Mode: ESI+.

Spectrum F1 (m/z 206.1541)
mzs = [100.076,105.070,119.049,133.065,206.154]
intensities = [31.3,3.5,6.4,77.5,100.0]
ann = ["C5H10NO+ (C8H10 lost)","C8H9+ (C5H11NO lost)","C8H7O+ (C5H13N lost)","C9H9O+ (C4H11N lost)","C13H20NO+ (precursor)"]
Result: Likely formula C13H19NO ([M+H]+, ion C13H20NO+). Confidence 0.99. Retention 8.5 min.

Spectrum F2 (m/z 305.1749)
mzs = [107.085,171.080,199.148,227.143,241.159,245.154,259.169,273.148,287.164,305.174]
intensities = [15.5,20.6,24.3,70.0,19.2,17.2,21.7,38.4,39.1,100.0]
ann = ["C8H11+ (C10H14O4 lost)","C12H11O+ (C6H14O3 lost)","C15H19+ (C3H6O4 lost)","C16H19O+ (C2H6O3 lost)","C17H21O+ (CH2O2 + H2O lost)","C16H21O2+ (C2H4O2 lost)","C17H23O2+ (CH2O2 lost)","C17H21O3+ (CH4O lost)","C18H23O3+ (H2O lost)","C18H25O4+ (precursor)"]
Result: The ion is C18H25O4+. Confidence 1.00. Retention 8.5 min.

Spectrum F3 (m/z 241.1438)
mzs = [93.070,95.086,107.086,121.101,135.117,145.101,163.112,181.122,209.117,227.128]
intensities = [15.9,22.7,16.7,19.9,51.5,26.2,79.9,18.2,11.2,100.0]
ann = ["C7H9+ (C6H12O4 lost)","C7H11+ (C6H10O4 lost)","C8H11+ (C5H10O4 lost)","C9H13+ (C4H8O4 lost)","C10H15+ (C3H6O4 lost)","C11H13+ (C2H8O4 lost)","C11H15O+ (C2H6O3 lost)","C11H17O2+ (C2H4O2 lost)","C12H17O3+ (CH4O lost)","C12H19O4+ (CH2 lost)"]
Result: Likely formula C13H20O4 ([M+H]+, ion C13H21O4+). Confidence 0.99. Retention 8.6 min.

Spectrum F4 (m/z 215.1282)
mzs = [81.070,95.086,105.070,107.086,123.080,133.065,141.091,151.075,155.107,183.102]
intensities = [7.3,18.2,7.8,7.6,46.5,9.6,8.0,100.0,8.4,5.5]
ann = ["C6H9+ (C5H10O4 lost)","C7H11+ (C4H8O4 lost)","C8H9+ (C3H10O4 lost)","C8H11+ (C3H8O4 lost)","C8H11O+ (C3H8O3 lost)","C9H9O+ (C2H10O3 lost)","C8H13O2+ (C3H6O2 lost)","C9H11O2+ (C2H8O2 lost)","C9H15O2+ (C2H4O2 lost)","C10H15O3+ (CH4O lost)"]
Result: Likely formula C11H18O4 ([M+H]+, ion C11H19O4+). Confidence 0.94. Retention 8.7 min.
Possible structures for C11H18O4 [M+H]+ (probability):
  COC(=O)CCC=CCCCC(=O)OC (in silico) (11%)
  dimethyl 2-(4-methylpent-4-enyl)propanedioate, C=C(C)CCCC(C(=O)OC)C(=O)OC (9%)
  dimethyl (Z)-3-methyloct-2-enedioate, COC(=O)C=C(C)CCCCC(=O)OC (4%)
  something else (76%)

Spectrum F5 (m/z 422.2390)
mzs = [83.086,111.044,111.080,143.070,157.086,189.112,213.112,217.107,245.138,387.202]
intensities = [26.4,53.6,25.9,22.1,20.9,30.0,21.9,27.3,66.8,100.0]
ann = ["C6H11+","C6H7O2+","C7H11O+","C7H11O3+","C8H13O3+","C9H17O4+","C11H17O4+","C10H17O5+","C12H21O5+ (C7H15NO4 lost)","C19H31O8+ (H2O + NH3 lost)"]
Result: Likely formula C19H32O9 ([M+NH4]+, ion C19H36NO9+). Confidence 1.00. Retention 8.7 min.

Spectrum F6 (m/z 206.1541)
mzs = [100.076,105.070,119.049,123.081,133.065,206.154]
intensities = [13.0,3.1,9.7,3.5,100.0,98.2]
ann = ["C5H10NO+ (C8H10 lost)","","C8H7O+ (C5H13N lost)","","C9H9O+ (C4H11N lost)","C13H20NO+ (precursor)"]
Result: Likely formula C13H19NO ([M+H]+, ion C13H20NO+). Confidence 0.99. Retention 8.8 min.

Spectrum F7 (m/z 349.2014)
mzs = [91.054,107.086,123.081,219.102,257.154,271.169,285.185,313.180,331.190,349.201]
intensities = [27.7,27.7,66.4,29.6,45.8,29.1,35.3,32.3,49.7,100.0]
ann = ["C7H7+","C8H11+","C8H11O+","C13H15O3+ (C7H14O2 lost)","C17H21O2+ (C3H8O3 lost)","C18H23O2+ (C2H6O3 lost)","C19H25O2+ (CH2O2 + H2O lost)","C20H25O3+ (2 H2O lost)","C20H27O4+ (H2O lost)","C20H29O5+ (precursor)"]
Result: The ion is C20H29O5+. Confidence 1.00. Retention 8.9 min.

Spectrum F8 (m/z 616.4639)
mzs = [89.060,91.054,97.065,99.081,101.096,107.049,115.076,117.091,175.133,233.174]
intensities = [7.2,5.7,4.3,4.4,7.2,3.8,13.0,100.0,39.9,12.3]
ann = ["C4H9O2+","C7H7+","C6H9O+","C6H11O+","C6H13O+","","C6H11O2+","C6H13O2+","C9H19O3+","C12H25O4+"]
Result: [M+NH4]+ of C30H62O11: PPG (10), CC(O)COC(C)COC(C)COC(C)COC(C)COC(C)COC(C)COC(C)COC(C)COC(C)CO, or an isomer much like it. Confidence 0.92. Retention 9.0 min.
Possible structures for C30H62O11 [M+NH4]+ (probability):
  PPG (10), CC(O)COC(C)COC(C)COC(C)COC(C)COC(C)COC(C)COC(C)COC(C)COC(C)CO (47%)
  CC(O)COC(C)COC(C)COC(C)COC(C)COCC(C)OCC(C)OCC(C)OCC(C)OCC(C)O (10%)
  something else (43%)

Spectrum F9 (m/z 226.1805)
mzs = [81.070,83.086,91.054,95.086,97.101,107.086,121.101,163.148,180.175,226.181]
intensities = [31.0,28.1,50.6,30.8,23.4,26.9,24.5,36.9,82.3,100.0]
ann = ["C6H9+ (C7H15NO2 lost)","C6H11+ (C7H13NO2 lost)","C7H7+ (C6H17NO2 lost)","C7H11+ (C6H13NO2 lost)","C7H13+ (C6H11NO2 lost)","C8H11+ (C5H13NO2 lost)","C9H13+ (C4H11NO2 lost)","C12H19+ (CH5NO2 lost)","C12H22N+ (CH2O2 lost)","C13H24NO2+ (precursor)"]
Result: The ion is C13H24NO2+. Confidence 1.00. Retention 9.2 min.

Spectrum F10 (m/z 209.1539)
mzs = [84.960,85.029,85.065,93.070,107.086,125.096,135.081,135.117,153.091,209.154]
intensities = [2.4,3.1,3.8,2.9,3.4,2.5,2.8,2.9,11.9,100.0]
ann = ["","C4H5O2+ (C9H16 lost)","C5H9O+ (C8H12O lost)","C7H9+ (C6H12O2 lost)","C8H11+ (C5H10O2 lost)","C8H13O+ (C5H8O lost)","C9H11O+ (C4H10O lost)","C10H15+ (C3H6O2 lost)","C9H13O2+ (C4H8 lost)","C13H21O2+ (precursor)"]
Result: The ion is C13H21O2+. Confidence 1.00. Retention 9.2 min.

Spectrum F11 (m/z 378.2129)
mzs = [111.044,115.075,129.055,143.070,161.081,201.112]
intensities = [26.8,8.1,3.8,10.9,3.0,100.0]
ann = ["C6H7O2+","C6H11O2+","","C7H11O3+","","C10H17O4+ (C7H15NO4 lost)"]
Result: Likely formula C17H28O8 ([M+NH4]+, ion C17H32NO8+). Confidence 1.00. Retention 9.2 min.

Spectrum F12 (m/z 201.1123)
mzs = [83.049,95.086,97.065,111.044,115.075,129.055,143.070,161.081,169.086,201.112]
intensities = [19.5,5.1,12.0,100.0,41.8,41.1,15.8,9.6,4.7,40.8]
ann = ["C5H7O+ (C5H10O3 lost)","C7H11+ (C3H6O4 lost)","C6H9O+ (C4H8O3 lost)","C6H7O2+ (C4H10O2 lost)","C6H11O2+ (C4H6O2 lost)","C6H9O3+ (C4H8O lost)","C7H11O3+ (C3H6O lost)","C7H13O4+ (C3H4 lost)","C9H13O3+ (CH4O lost)","C10H17O4+ (precursor)"]
Result: The ion is C10H17O4+. Confidence 1.00. Possibly an in-source product of F11. Retention 9.2 min.

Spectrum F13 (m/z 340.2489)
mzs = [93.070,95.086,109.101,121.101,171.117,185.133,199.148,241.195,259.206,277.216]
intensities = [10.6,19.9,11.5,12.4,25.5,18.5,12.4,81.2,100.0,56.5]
ann = ["C7H9+","C7H11+","C8H13+","C9H13+","C13H15+ (C6H19NO4 lost)","C14H17+ (C5H17NO4 lost)","","C18H25+ (CH9NO4 lost)","C18H27O+ (CH7NO3 lost)","C18H29O2+ (CH5NO2 lost)"]
Result: Likely formula C19H30O4 ([M+NH4]+, ion C19H34NO4+). Confidence 0.99. Retention 9.2 min.

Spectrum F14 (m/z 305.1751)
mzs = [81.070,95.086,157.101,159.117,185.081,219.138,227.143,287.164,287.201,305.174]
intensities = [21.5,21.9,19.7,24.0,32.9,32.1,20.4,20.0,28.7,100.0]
ann = ["C6H9+","C7H11+","C12H13+ (C6H12O4 lost)","C12H15+ (C6H10O4 lost)","C9H13O4+ (C9H12 lost)","C14H19O2+ (C4H6O2 lost)","C16H19O+ (C2H6O3 lost)","C18H23O3+ (H2O lost)","","C18H25O4+ (precursor)"]
Result: The ion is C18H25O4+. Confidence 0.97. Retention 9.2 min.

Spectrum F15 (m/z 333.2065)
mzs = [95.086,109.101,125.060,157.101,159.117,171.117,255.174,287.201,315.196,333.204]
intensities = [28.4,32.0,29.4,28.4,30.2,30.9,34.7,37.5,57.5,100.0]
ann = ["C7H11+","C8H13+","C7H9O2+","C12H13+ (C8H16O4 lost)","C12H15+ (C8H14O4 lost)","C13H15+ (C7H14O4 lost)","C18H23O+ (C2H6O3 lost)","C19H27O2+ (CH2O2 lost)","C20H27O3+ (H2O lost)","C20H29O4+ (precursor)"]
Result: The ion is C20H29O4+. Confidence 1.00. Retention 9.2 min.

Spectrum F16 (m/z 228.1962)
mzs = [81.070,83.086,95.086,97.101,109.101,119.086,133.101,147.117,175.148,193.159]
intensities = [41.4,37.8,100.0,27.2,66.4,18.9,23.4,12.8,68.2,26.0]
ann = ["C6H9+ (C7H17NO2 lost)","C6H11+ (C7H15NO2 lost)","C7H11+ (C6H15NO2 lost)","C7H13+ (C6H13NO2 lost)","C8H13+ (C5H13NO2 lost)","C9H11+ (C4H15NO2 lost)","C10H13+ (C3H13NO2 lost)","C11H15+ (C2H11NO2 lost)","C13H19+ (2 H2O + NH3 lost)","C13H21O+ (H2O + NH3 lost)"]
Result: The ion is C13H26NO2+. Confidence 1.00. Retention 9.4 min.

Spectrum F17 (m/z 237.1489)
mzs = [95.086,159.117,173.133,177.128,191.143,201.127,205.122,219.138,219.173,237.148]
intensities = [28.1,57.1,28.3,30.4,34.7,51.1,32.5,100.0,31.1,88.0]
ann = ["C7H11+ (C7H10O3 lost)","C12H15+ (C2H6O3 lost)","C13H17+ (CH2O2 + H2O lost)","C12H17O+ (C2H4O2 lost)","C13H19O+ (CH2O2 lost)","C14H17O+ (2 H2O lost)","C13H17O2+ (CH4O lost)","C14H19O2+ (H2O lost)","","C14H21O3+ (precursor)"]
Result: The ion is C14H21O3+. Confidence 0.99. Retention 9.4 min.

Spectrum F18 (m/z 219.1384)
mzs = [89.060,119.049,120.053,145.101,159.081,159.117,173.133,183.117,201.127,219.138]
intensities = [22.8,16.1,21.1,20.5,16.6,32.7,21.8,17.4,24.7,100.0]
ann = ["","C8H7O+ (C6H12O lost)","","C11H13+ (C3H6O2 lost)","C11H11O+ (C3H8O lost)","C12H15+ (C2H4O2 lost)","C13H17+ (CH2O2 lost)","C14H15+ (2 H2O lost)","C14H17O+ (H2O lost)","C14H19O2+ (precursor)"]
Result: The ion is C14H19O2+. Confidence 1.00. Retention 9.4 min.

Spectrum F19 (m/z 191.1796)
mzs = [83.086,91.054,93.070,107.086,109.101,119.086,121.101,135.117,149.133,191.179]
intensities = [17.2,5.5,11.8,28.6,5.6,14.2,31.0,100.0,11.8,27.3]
ann = ["C6H11+ (C8H12 lost)","C7H7+ (C7H16 lost)","C7H9+ (C7H14 lost)","C8H11+ (C6H12 lost)","C8H13+ (C6H10 lost)","C9H11+ (C5H12 lost)","C9H13+ (C5H10 lost)","C10H15+ (C4H8 lost)","C11H17+ (C3H6 lost)","C14H23+ (precursor)"]
Result: The ion is C14H23+. Confidence 1.00. Retention 9.4 min.

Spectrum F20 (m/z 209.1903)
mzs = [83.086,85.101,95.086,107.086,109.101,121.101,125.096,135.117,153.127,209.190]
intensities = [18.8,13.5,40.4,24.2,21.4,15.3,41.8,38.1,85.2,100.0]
ann = ["C6H11+ (C8H14O lost)","C6H13+ (C8H12O lost)","C7H11+ (C7H14O lost)","C8H11+ (C6H14O lost)","C8H13+ (C6H12O lost)","C9H13+ (C5H12O lost)","C8H13O+ (C6H12 lost)","C10H15+ (C4H10O lost)","C10H17O+ (C4H8 lost)","C14H25O+ (precursor)"]
Result: The ion is C14H25O+. Confidence 1.00. Retention 9.4 min.
Possible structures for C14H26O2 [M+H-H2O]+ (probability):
  2,4,7,9-Tetramethyl-5-decyne-4,7-diol, CC(C)CC(C)(O)C#CC(C)(O)CC(C)C (30%)
  something else (70%)

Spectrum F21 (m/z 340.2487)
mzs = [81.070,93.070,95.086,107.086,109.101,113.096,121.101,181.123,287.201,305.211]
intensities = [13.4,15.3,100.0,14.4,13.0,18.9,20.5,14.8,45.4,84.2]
ann = ["C6H9+","C7H9+","C7H11+","C8H11+","C8H13+","C7H13O+","C9H13+","C11H17O2+ (C8H17NO2 lost)","C19H27O2+ (2 H2O + NH3 lost)","C19H29O3+ (H2O + NH3 lost)"]
Result: The ion is C19H34NO4+. Confidence 1.00. Retention 9.4 min.

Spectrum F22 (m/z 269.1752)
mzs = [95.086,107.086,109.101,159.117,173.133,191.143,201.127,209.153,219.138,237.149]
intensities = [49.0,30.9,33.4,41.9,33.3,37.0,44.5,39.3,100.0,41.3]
ann = ["C7H11+ (C8H14O4 lost)","C8H11+ (C7H14O4 lost)","C8H13+ (C7H12O4 lost)","C12H15+ (C3H10O4 lost)","C13H17+ (C2H8O4 lost)","C13H19O+ (C2H6O3 lost)","C14H17O+ (CH8O3 lost)","C13H21O2+ (C2H4O2 lost)","C14H19O2+ (CH6O2 lost)","C14H21O3+ (CH4O lost)"]
Result: The ion is C15H25O4+. Confidence 0.99. Retention 9.5 min.

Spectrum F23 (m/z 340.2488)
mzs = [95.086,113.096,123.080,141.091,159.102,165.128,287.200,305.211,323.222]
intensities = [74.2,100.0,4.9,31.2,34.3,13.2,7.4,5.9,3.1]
ann = ["C7H11+","C7H13O+","C8H11O+","C8H13O2+ (C11H21NO2 lost)","C8H15O3+ (C11H19NO lost)","C11H17O+ (C8H17NO3 lost)","C19H27O2+ (2 H2O + NH3 lost)","C19H29O3+ (H2O + NH3 lost)",""]
Result: The ion is C19H34NO4+. Confidence 1.00. Retention 9.6 min.

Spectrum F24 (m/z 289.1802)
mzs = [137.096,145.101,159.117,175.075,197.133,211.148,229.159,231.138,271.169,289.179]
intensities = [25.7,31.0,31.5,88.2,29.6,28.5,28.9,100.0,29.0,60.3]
ann = ["C9H13O+ (C9H12O2 lost)","C11H13+ (C7H12O3 lost)","C12H15+ (C6H10O3 lost)","C11H11O2+ (C7H14O lost)","C15H17+ (C3H8O3 lost)","C16H19+ (C2H6O3 lost)","C16H21O+ (C2H4O2 lost)","C15H19O2+ (C3H6O lost)","C18H23O2+ (H2O lost)","C18H25O3+ (precursor)"]
Result: The ion is C18H25O3+. Confidence 0.99. Retention 9.6 min.

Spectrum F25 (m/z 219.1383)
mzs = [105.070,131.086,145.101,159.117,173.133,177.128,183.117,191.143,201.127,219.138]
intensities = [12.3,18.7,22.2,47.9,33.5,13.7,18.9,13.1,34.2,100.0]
ann = ["C8H9+ (C6H10O2 lost)","C10H11+ (C4H8O2 lost)","C11H13+ (C3H6O2 lost)","C12H15+ (C2H4O2 lost)","C13H17+ (CH2O2 lost)","C12H17O+ (C2H2O lost)","C14H15+ (2 H2O lost)","C13H19O+ (CO lost)","C14H17O+ (H2O lost)","C14H19O2+ (precursor)"]
Result: The ion is C14H19O2+. Confidence 1.00. Retention 9.6 min.

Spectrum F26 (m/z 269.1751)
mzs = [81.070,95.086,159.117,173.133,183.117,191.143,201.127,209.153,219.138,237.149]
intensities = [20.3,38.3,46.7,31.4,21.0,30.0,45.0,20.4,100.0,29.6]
ann = ["C6H9+ (C9H16O4 lost)","C7H11+ (C8H14O4 lost)","C12H15+ (C3H10O4 lost)","C13H17+ (C2H8O4 lost)","C14H15+ (CH10O4 lost)","C13H19O+ (C2H6O3 lost)","C14H17O+ (CH8O3 lost)","C13H21O2+ (C2H4O2 lost)","C14H19O2+ (CH6O2 lost)","C14H21O3+ (CH4O lost)"]
Result: The ion is C15H25O4+. Confidence 0.99. Retention 9.6 min.

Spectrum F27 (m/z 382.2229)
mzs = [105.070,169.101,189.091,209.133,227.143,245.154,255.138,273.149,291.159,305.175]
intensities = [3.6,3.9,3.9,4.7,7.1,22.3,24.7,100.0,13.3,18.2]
ann = ["","","","C16H17+ (C4H15NO6 lost)","","C16H21O2+ (C4H11NO4 lost)","C17H19O2+ (C3H13NO4 lost)","C17H21O3+ (C3H11NO3 lost)","C17H23O4+ (C3H9NO2 lost)","C18H25O4+ (C2H7NO2 lost)"]
Result: Likely formula C20H28O6 ([M+NH4]+, ion C20H32NO6+). Confidence 0.97. Retention 9.6 min.

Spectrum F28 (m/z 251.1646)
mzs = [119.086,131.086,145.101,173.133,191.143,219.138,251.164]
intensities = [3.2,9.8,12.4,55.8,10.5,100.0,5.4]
ann = ["","C10H11+ (C5H12O3 lost)","C11H13+ (C4H10O3 lost)","C13H17+ (C2H6O3 lost)","C13H19O+ (C2H4O2 lost)","C14H19O2+ (CH4O lost)","C15H23O3+ (precursor)"]
Result: The ion is C15H23O3+. Confidence 1.00. Retention 9.6 min.

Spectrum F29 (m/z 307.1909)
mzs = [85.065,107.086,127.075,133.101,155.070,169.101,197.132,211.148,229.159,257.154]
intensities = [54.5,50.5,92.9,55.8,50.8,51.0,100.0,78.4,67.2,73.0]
ann = ["C5H9O+","C8H11+","C7H11O2+ (C11H16O2 lost)","C10H13+ (C8H14O4 lost)","C8H11O3+ (C10H16O lost)","","C15H17+ (C3H10O4 lost)","C16H19+ (C2H8O4 lost)","C16H21O+ (C2H6O3 lost)","C17H21O2+ (CH6O2 lost)"]
Result: The ion is C18H27O4+. Confidence 0.99. Retention 9.6 min.

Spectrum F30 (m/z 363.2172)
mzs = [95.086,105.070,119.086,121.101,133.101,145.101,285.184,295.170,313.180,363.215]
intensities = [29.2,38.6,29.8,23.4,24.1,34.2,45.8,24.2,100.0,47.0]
ann = ["C7H11+","C8H9+","C9H11+","C9H13+","C10H13+","C11H13+","C19H25O2+ (C2H6O3 lost)","C20H23O2+ (CH8O3 lost)","C20H25O3+ (CH6O2 lost)","C21H31O5+ (precursor)"]
Result: Likely formula C21H30O5 ([M+H]+, ion C21H31O5+). Confidence 0.89. Retention 9.7 min.

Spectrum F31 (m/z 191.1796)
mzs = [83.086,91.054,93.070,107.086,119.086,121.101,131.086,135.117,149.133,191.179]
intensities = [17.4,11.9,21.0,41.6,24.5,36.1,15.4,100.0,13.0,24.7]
ann = ["C6H11+ (C8H12 lost)","C7H7+ (C7H16 lost)","C7H9+ (C7H14 lost)","C8H11+ (C6H12 lost)","C9H11+ (C5H12 lost)","C9H13+ (C5H10 lost)","","C10H15+ (C4H8 lost)","C11H17+ (C3H6 lost)","C14H23+ (precursor)"]
Result: The ion is C14H23+. Confidence 1.00. Retention 9.7 min.

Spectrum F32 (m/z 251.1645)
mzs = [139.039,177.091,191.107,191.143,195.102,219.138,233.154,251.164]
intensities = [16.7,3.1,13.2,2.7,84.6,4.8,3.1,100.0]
ann = ["C7H7O3+ (C8H16 lost)","","C12H15O2+ (C3H8O lost)","","C11H15O3+ (C4H8 lost)","C14H19O2+ (CH4O lost)","","C15H23O3+ (precursor)"]
Result: The ion is C15H23O3+. Likely class: Benzene and substituted derivatives. Confidence 1.00. Retention 9.7 min.

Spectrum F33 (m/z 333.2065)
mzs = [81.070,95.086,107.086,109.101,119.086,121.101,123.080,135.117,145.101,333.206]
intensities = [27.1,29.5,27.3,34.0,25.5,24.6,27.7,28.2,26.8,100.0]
ann = ["C6H9+","C7H11+","C8H11+","C8H13+","C9H11+","C9H13+","C8H11O+","C10H15+ (C10H14O4 lost)","C11H13+ (C9H16O4 lost)","C20H29O4+ (precursor)"]
Result: The ion is C20H29O4+. Confidence 1.00. Retention 9.8 min.

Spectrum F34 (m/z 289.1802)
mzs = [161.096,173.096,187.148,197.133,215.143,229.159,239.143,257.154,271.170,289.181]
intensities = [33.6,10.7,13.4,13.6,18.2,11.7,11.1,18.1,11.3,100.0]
ann = ["C11H13O+ (C7H12O2 lost)","C12H13O+ (C6H12O2 lost)","C14H19+ (C4H6O3 lost)","C15H17+ (C3H8O3 lost)","C15H19O+ (C3H6O2 lost)","C16H21O+ (C2H4O2 lost)","C17H19O+ (CH6O2 lost)","C17H21O2+ (CH4O lost)","C18H23O2+ (H2O lost)","C18H25O3+ (precursor)"]
Result: The ion is C18H25O3+. Confidence 1.00. Retention 9.8 min.

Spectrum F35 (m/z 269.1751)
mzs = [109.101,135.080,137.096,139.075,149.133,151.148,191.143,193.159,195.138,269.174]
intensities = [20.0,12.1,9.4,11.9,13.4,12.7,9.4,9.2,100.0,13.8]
ann = ["C8H13+ (C7H12O4 lost)","C9H11O+ (C6H14O3 lost)","C9H13O+ (C6H12O3 lost)","C8H11O2+ (C7H14O2 lost)","C11H17+ (C4H8O4 lost)","C11H19+ (C4H6O4 lost)","C13H19O+ (C2H6O3 lost)","C13H21O+ (C2H4O3 lost)","C12H19O2+ (C3H6O2 lost)","C15H25O4+ (precursor)"]
Result: Likely formula C15H24O4 ([M+H]+, ion C15H25O4+). Confidence 0.91. Retention 9.8 min.

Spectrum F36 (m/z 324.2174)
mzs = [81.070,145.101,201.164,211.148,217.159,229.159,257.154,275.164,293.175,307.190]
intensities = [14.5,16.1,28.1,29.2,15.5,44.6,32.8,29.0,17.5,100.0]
ann = ["C6H9+","C11H13+ (C7H17NO4 lost)","C15H21+ (C3H9NO4 lost)","C16H19+ (C2H11NO4 lost)","C15H21O+ (C3H9NO3 lost)","C16H21O+ (C2H9NO3 lost)","C17H21O2+ (CH9NO2 lost)","C17H23O3+ (CH7NO lost)","C17H25O4+ (CH5N lost)","C18H27O4+ (NH3 lost)"]
Result: Likely formula C18H26O4 ([M+NH4]+, ion C18H30NO4+). Confidence 0.99. Retention 9.8 min.
Possible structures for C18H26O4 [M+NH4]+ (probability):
  COC(=O)CCC1(C)C(C)CCC23COC(=O)C2=CCCC31 (10%)
  COC(=O)C1CC2C(=CCC3C(C)(C)CCCC23C)C(=O)O1 (6%)
  something else (84%)

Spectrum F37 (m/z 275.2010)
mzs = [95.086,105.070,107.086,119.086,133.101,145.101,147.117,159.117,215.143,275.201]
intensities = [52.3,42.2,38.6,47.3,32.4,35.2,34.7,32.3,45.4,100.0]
ann = ["C7H11+ (C11H16O2 lost)","C8H9+ (C10H18O2 lost)","C8H11+ (C10H16O2 lost)","C9H11+ (C9H16O2 lost)","C10H13+ (C8H14O2 lost)","C11H13+ (C7H14O2 lost)","C11H15+ (C7H12O2 lost)","C12H15+ (C6H12O2 lost)","C15H19O+ (C3H8O lost)","C18H27O2+ (precursor)"]
Result: The ion is C18H27O2+. Confidence 1.00. Retention 9.9 min.

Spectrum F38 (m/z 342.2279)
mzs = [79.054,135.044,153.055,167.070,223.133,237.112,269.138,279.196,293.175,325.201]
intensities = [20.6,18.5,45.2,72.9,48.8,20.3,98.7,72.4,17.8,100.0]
ann = ["C6H7+","C8H7O2+","C8H9O3+ (C10H23NO2 lost)","C9H11O3+ (C9H21NO2 lost)","C13H19O3+ (C5H13NO2 lost)","","C14H21O5+ (C4H11N lost)","C17H27O3+ (CH5NO2 lost)","C17H25O4+ (CH7NO lost)","C18H29O5+ (NH3 lost)"]
Result: Likely formula C18H28O5 ([M+NH4]+, ion C18H32NO5+). Confidence 0.95. Retention 9.9 min.

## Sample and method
Source given for the study: environmental samples
Instrument: Q Exactive
Preparation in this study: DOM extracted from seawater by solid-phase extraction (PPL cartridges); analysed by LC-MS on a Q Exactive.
Setting: coral reef
Method: Q Exactive LC-MS
Extract: solid-phase extraction (PPL)
Material: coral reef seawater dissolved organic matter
Dataset: DOM - Curacao Coral Reef
Keywords: DOM, Coral Reef, Curacao, non-targted Metabolomics
